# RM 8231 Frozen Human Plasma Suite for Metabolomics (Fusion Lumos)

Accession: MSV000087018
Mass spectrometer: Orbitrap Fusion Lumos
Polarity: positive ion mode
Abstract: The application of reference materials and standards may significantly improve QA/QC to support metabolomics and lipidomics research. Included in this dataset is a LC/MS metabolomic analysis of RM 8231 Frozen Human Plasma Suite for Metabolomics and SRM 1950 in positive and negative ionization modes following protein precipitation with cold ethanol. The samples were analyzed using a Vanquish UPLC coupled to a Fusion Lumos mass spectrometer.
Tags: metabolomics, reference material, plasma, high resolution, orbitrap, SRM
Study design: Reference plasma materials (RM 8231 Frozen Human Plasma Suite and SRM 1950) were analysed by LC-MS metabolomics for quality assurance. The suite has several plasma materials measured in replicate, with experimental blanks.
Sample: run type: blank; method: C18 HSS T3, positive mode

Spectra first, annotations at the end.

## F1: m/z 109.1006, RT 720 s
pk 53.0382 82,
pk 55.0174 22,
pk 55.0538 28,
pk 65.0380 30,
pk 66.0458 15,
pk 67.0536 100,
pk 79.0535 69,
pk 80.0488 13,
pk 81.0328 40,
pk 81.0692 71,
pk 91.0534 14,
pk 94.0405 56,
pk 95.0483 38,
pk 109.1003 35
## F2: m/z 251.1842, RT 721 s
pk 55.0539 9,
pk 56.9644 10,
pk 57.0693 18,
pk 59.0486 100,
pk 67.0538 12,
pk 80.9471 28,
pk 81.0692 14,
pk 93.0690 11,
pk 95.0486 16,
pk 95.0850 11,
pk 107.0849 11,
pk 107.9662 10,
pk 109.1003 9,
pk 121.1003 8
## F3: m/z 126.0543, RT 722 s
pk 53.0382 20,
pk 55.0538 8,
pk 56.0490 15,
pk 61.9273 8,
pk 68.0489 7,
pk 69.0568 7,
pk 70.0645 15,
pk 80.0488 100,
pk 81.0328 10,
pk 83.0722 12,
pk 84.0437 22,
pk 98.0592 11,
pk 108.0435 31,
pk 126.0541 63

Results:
F1 (109.1006): Ion formula C8H13+; adduct and structure open. Possibly formed in the source.
Peak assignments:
- m/z 53.0382 C4H5+ (C4H8 lost)
- m/z 55.0538 C4H7+ (C4H6 lost)
- m/z 65.0380 C5H5+ (C3H8 lost)
- m/z 67.0536 C5H7+ (C3H6 lost)
- m/z 79.0535 C6H7+ (C2H6 lost)
- m/z 81.0692 C6H9+ (C2H4 lost)
- m/z 109.1003 precursor
F2 (251.1842): C12H27O5+; most likely C12H26O5 as [M+H]+. No structure assigned.
Peak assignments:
- m/z 55.0539 C4H7+
- m/z 57.0693 C4H9+
- m/z 59.0486 C3H7O+
- m/z 67.0538 C5H7+
- m/z 81.0692 C6H9+
- m/z 93.0690 C7H9+
- m/z 95.0486 C6H7O+
- m/z 95.0850 C7H11+
- m/z 107.0849 C8H11+
- m/z 109.1003 C8H13+
- m/z 121.1003 C9H13+
F3 (126.0543): Ion formula C6H8NO2+; adduct and structure open.
Peak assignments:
- m/z 53.0382 C4H5+ (C2H3NO2 lost)
- m/z 55.0538 C4H7+ (C2HNO2 lost)
- m/z 56.0490 C3H6N+ (C3H2O2 lost)
- m/z 68.0489 C4H6N+ (C2H2O2 lost)
- m/z 70.0645 C4H8N+ (C2O2 lost)
- m/z 80.0488 C5H6N+ (CH2O2 lost)
- m/z 81.0328 C5H5O+ (CH3NO lost)
- m/z 84.0437 C4H6NO+ (C2H2O lost)
- m/z 98.0592 C5H8NO+ (CO lost)
- m/z 108.0435 C6H6NO+ (H2O lost)
- m/z 126.0541 precursor
